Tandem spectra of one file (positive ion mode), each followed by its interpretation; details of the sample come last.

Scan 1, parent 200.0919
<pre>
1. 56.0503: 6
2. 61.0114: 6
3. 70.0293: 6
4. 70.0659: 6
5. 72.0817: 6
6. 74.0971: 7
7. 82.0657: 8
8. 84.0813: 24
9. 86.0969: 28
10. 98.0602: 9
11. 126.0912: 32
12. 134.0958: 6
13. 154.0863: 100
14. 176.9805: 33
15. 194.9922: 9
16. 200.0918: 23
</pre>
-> Main product ions: 154.0863 C8H12NO2+, 126.0912 C7H12NO+, 86.0969 C5H12N+. The ion is C9H14NO4+. Retention 50 s.
Structure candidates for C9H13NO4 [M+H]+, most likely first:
- 0.33 1-(2-oxopropanoyl)piperidine-2-carboxylic acid, CC(=O)C(=O)N1CCCCC1C(=O)O
- 0.05 1-(2-oxobutanoyl)pyrrolidine-2-carboxylic acid, CCC(=O)C(=O)N1CCCC1C(=O)O
- 0.62 other

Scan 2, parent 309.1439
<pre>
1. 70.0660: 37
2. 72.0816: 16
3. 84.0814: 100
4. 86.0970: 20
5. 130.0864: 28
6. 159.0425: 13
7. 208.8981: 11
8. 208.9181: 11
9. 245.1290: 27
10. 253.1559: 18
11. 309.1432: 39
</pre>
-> Fragment formulas: 253.1559 C13H21N2O3+, 245.1290 C14H17N2O2+, 130.0864 C6H12NO2+, 86.0970 C5H12N+, 84.0814 C5H10N+, 70.0660 C4H8N+. The ion is C15H21N2O5+. Retention 68 s.

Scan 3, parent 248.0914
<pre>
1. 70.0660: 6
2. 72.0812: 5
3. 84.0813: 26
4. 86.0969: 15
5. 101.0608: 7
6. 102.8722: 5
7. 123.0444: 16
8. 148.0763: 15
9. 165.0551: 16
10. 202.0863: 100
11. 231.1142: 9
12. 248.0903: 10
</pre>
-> Fragments: 202.0863 C12H12NO2+, 165.0551 C9H9O3+, 84.0813 C5H10N+. Likely formula C13H13NO4 ([M+H]+, ion C13H14NO4+). Retention 69 s.
Structure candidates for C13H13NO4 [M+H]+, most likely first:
- 0.45 2-(but-2-ynoylamino)-3-(4-hydroxyphenyl)propanoic acid, CC#CC(=O)NC(Cc1ccc(O)cc1)C(=O)O
- 0.55 other

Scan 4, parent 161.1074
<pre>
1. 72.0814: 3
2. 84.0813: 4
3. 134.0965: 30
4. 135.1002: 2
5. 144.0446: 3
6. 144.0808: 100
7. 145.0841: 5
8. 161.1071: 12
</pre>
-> Fragment formulas: 144.0808 C10H10N+, 134.0965 C9H12N+, 84.0813 C5H10N+. The ion is C10H13N2+. Retention 69 s.

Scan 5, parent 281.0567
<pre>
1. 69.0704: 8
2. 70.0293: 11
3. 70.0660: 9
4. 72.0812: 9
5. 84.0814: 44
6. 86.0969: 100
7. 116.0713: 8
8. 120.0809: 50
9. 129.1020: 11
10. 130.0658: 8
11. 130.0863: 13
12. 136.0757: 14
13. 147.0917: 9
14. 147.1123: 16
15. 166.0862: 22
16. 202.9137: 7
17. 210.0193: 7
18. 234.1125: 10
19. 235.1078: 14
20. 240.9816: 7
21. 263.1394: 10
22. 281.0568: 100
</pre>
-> The ion is C10H14N2NaO4S+. Class: Carboxylic acids and derivatives. This ion alone may not settle the call. Retention 71 s.

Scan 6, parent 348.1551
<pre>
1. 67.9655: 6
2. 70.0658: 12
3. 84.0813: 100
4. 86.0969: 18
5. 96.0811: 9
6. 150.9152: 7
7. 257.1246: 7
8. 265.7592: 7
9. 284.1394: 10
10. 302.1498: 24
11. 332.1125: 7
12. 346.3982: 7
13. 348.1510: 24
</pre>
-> Fragment formulas: 302.1498 C16H20N3O3+, 86.0969 C5H12N+, 84.0813 C5H10N+. Level 4: C17H21N3O5 | [M+H]+. Retention 73 s.

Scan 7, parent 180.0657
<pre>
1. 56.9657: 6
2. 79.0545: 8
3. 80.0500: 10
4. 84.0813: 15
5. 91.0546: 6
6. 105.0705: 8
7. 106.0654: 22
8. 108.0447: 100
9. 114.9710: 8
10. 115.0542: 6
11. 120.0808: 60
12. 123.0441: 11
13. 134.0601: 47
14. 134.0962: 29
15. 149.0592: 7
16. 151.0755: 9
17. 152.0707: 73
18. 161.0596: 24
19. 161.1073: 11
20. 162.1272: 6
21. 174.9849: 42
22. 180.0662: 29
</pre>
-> Main product ions: 152.0707 C8H10NO2+, 134.0601 C8H8NO+, 123.0441 C7H7O2+, 108.0447 C6H6NO+, 106.0654 C7H8N+, 80.0500 C5H6N+. The ion is C9H10NO3+. Retention 73 s.

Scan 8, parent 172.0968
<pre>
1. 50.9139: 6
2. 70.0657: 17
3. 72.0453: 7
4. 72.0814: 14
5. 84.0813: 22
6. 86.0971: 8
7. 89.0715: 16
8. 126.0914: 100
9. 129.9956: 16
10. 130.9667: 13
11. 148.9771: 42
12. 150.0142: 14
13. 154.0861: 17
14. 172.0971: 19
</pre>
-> Fragment formulas: 154.0861 C8H12NO2+, 126.0914 C7H12NO+, 86.0971 C5H12N+, 84.0813 C5H10N+, 72.0814 C4H10N+, 70.0657 C4H8N+. Likely formula C8H13NO3 ([M+H]+, ion C8H14NO3+). Retention 80 s.

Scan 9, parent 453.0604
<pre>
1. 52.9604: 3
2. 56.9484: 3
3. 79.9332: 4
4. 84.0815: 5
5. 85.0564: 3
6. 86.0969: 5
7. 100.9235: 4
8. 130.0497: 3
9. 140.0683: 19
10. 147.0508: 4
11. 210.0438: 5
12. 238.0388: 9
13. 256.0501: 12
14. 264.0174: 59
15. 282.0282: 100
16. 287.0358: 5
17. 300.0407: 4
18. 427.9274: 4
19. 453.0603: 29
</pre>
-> Unknown. Retention 90 s.

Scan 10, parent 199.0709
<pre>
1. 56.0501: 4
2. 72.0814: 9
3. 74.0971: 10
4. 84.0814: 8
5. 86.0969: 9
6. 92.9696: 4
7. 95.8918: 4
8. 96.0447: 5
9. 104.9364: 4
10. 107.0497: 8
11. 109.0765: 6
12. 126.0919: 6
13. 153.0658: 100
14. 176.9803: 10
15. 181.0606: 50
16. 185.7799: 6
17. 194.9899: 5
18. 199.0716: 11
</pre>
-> Fragments: 181.0606 C8H9N2O3+, 153.0658 C7H9N2O2+. Likely formula C8H10N2O4 ([M+H]+, ion C8H11N2O4+). Retention 95 s.
Structure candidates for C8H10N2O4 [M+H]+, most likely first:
- 0.28 2-(1,3-dimethyl-2,4-dioxopyrimidin-5-yl)acetic acid, Cn1cc(CC(=O)O)c(=O)n(C)c1=O
- 0.72 other

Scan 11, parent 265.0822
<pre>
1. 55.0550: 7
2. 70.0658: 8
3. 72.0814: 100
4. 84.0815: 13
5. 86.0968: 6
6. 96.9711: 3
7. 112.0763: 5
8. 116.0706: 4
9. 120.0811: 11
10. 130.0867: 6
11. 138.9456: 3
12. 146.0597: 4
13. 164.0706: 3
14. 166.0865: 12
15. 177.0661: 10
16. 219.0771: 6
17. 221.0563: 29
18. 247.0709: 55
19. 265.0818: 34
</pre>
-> Main product ions: 247.0709 C12H11N2O4+, 221.0563 C10H9N2O4+. C12H13N2O5+ fits the precursor and fragments; [M+H]+ of C12H12N2O5. Structure not assigned. Retention 115 s.

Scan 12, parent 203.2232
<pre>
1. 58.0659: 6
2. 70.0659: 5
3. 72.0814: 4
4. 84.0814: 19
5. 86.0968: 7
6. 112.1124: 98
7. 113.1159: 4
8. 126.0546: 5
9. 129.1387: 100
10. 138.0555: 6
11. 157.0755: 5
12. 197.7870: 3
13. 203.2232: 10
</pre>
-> Assigned ions: 129.1387 C7H17N2+, 84.0814 C5H10N+, 72.0814 C4H10N+, 70.0659 C4H8N+, 58.0659 C3H8N+. Level 2: Spermine | C10H26N4 | [M+H]+ | NCCCNCCCCNCCCN Stereochemistry is not determined. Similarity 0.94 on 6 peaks. Retention 121 s.

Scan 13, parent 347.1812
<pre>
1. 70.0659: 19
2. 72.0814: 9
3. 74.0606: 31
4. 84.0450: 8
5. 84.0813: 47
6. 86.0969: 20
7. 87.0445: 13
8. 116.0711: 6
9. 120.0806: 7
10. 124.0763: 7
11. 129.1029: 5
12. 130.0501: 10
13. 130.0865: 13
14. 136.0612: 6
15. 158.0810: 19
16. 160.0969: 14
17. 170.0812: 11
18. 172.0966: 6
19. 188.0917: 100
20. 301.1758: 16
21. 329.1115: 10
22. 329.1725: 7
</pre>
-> Best formula C15H26N2O7 as [M+H]+; not identified further. Retention 125 s.

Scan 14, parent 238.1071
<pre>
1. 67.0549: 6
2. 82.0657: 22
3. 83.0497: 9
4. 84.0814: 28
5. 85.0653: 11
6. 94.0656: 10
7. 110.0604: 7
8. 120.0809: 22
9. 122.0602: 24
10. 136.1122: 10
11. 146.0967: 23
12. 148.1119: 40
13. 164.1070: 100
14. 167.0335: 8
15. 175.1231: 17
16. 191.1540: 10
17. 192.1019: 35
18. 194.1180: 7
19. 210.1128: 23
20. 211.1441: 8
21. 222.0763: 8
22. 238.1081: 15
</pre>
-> Fragments: 164.1070 C10H14NO+, 148.1119 C10H14N+. Likely formula C12H15NO4 ([M+H]+, ion C12H16NO4+). Retention 139 s.

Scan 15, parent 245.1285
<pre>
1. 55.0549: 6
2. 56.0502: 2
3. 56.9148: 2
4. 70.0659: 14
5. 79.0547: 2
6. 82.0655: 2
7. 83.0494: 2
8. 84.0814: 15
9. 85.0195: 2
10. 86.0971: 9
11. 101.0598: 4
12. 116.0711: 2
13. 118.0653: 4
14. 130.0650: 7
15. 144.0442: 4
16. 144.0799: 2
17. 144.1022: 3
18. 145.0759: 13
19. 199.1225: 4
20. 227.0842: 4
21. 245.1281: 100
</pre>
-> Assigned ions: 145.0759 C9H9N2+, 86.0971 C5H12N+, 84.0814 C5H10N+, 70.0659 C4H8N+. The ion is C14H17N2O2+. Retention 149 s.
Structure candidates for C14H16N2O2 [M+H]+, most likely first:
- 0.13 2-(1H-indol-3-ylmethylideneamino)-3-methylbutanoic acid, CC(C)C(N=Cc1c[nH]c2ccccc12)C(=O)O
- 0.87 other

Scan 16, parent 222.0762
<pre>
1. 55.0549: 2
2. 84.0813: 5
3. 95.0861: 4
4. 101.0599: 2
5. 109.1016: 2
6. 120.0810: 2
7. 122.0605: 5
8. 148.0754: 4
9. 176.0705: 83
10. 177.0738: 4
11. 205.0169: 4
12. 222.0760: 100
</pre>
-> Fragments: 176.0705 C10H10NO2+, 148.0754 C9H10NO+, 122.0605 C7H8NO+. Best ion formula, uncertain: C11H12NO4+. Retention 157 s.

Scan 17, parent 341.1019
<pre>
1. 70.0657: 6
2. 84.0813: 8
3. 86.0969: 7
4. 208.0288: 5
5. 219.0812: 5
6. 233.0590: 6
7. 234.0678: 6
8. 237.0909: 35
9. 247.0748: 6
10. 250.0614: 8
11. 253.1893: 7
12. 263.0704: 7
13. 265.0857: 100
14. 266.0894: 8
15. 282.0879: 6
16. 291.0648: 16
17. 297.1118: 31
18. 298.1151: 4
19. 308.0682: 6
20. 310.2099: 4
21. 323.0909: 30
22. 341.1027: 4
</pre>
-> Assigned ions: 323.0909 C19H15O5+, 297.1118 C18H17O4+, 291.0648 C18H11O4+, 265.0857 C17H13O3+, 263.0704 C17H11O3+, 237.0909 C16H13O2+. Likely formula C19H16O6 ([M+H]+, ion C19H17O6+). Retention 183 s.

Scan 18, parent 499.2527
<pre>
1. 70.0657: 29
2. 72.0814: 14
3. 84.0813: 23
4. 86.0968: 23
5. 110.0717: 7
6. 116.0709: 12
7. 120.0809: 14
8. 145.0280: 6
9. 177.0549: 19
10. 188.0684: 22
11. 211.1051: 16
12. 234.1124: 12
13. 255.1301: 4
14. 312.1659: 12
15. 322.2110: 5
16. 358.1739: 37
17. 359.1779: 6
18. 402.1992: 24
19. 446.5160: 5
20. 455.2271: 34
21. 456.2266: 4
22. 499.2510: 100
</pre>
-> Likely formula C24H36N4O6 ([M+Na]+, ion C24H36N4NaO6+). Retention 187 s.
Structure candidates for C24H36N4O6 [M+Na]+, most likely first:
- 0.10 CCC(C)C(N)C(=O)NC(C(=O)NC(Cc1ccccc1)C(=O)N1CCCC1C(=O)O)C(C)O (in silico)
- 0.04 CCC(C)C(NC(=O)C(N)C(C)O)C(=O)NC(Cc1ccccc1)C(=O)N1CCCC1C(=O)O (in silico)
- 0.86 other

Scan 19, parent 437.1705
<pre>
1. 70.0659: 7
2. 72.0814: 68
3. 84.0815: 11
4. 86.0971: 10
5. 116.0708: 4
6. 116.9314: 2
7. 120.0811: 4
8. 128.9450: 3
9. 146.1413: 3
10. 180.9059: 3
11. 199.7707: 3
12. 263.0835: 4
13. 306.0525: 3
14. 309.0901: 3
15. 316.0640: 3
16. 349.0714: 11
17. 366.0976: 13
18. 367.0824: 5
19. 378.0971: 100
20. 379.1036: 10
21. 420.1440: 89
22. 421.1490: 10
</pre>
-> Fragments: 420.1440 C24H22NO6+, 378.0971 C21H16NO6+, 366.0976 C20H16NO6+, 349.0714 C20H13O6+, 84.0815 C5H10N+, 72.0814 C4H10N+. Best ion formula, uncertain: C24H25N2O6+. Retention 206 s.

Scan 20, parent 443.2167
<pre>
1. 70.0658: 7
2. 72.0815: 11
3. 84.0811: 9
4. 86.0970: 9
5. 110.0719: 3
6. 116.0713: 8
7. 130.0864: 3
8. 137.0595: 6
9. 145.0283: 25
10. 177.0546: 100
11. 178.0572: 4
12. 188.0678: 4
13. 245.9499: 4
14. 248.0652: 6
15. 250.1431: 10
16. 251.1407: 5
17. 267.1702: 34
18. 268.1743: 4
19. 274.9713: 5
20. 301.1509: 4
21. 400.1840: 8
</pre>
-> Fragment formulas: 267.1702 C14H23N2O3+, 177.0546 C10H9O3+, 145.0283 C9H5O2+, 86.0970 C5H12N+, 84.0811 C5H10N+, 72.0815 C4H10N+. The ion is C24H31N2O6+. Retention 217 s.

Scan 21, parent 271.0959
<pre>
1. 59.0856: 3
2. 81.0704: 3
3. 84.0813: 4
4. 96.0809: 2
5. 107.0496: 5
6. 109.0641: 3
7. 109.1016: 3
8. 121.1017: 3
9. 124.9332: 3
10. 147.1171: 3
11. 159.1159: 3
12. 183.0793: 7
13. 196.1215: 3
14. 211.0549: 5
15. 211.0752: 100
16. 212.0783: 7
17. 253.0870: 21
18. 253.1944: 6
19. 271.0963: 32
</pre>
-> The ion is C16H15O4+. Retention 233 s.

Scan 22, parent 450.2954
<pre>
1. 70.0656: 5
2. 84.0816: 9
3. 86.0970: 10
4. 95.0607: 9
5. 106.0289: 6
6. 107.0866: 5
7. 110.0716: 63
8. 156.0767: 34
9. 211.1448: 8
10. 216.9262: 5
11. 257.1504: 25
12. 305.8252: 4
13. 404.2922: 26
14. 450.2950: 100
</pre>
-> Main product ions: 404.2922 C23H38N3O3+, 156.0767 C6H10N3O2+, 110.0716 C5H8N3+. Likely formula C24H39N3O5 ([M+H]+, ion C24H40N3O5+). Class: Carboxylic acids and derivatives. Retention 235 s.

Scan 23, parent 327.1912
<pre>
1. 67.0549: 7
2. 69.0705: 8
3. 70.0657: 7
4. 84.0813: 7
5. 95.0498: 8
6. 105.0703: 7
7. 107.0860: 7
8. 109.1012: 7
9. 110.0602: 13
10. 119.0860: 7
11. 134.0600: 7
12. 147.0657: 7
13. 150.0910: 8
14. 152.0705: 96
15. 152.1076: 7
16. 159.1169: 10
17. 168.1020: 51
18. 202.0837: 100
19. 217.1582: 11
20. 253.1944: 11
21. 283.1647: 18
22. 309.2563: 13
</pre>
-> Fragment formulas: 217.1582 C15H21O+, 168.1020 C9H14NO2+, 152.0705 C8H10NO2+, 110.0602 C6H8NO+. C16H27N2O5+ fits the precursor and fragments; [M+H]+ of C16H26N2O5. Structure not assigned. Retention 235 s.

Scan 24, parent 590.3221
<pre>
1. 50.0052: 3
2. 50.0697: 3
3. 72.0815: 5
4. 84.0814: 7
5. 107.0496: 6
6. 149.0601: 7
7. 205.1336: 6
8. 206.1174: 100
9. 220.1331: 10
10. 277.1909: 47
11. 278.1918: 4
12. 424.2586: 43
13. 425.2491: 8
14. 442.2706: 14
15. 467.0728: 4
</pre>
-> Assigned ions: 442.2706 C25H36N3O4+, 277.1909 C16H25N2O2+, 206.1174 C12H16NO2+. Likely formula C34H43N3O6 ([M+H]+, ion C34H44N3O6+). Class: Phenols. Retention 238 s.
Structure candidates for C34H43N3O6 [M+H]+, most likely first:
- 0.20 O=C(CCc1ccc(O)cc1)NCCCCN(CCCNC(=O)CCc1ccc(O)cc1)C(=O)CCc1ccc(O)cc1 (in silico)
- 0.80 other

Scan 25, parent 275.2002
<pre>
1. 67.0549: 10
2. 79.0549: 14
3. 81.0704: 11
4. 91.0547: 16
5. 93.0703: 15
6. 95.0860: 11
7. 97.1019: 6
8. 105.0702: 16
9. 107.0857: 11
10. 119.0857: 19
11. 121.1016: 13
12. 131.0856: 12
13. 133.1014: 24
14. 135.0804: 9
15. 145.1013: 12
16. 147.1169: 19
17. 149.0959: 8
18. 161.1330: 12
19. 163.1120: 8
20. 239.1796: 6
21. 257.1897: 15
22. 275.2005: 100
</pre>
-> Assigned ions: 147.1169 C11H15+, 133.1014 C10H13+. [M+H-H2O]+ of FA 18:4;O, C18H28O3; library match, given at the level the spectrum supports. Only the carbons, unsaturation and extra oxygens of the chain are known. Retention 257 s.

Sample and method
Organism or sample type: Rattus norvegicus
Instrument: Q Exactive
Preparation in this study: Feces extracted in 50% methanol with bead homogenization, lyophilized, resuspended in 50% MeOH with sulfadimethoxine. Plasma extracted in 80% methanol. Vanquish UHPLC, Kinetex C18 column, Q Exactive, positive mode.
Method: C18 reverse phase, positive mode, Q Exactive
Time: time point 1
Treatment: prebiotic diet (GOS and polydextrose)
Material: feces
Extract: methanol-water methanol-water (1:1)
Strain: Sprague Dawley
Latitude and longitude as deposited: 42.06 N, 87.67 W
Data set: ONR Primary - Stool and Plasma
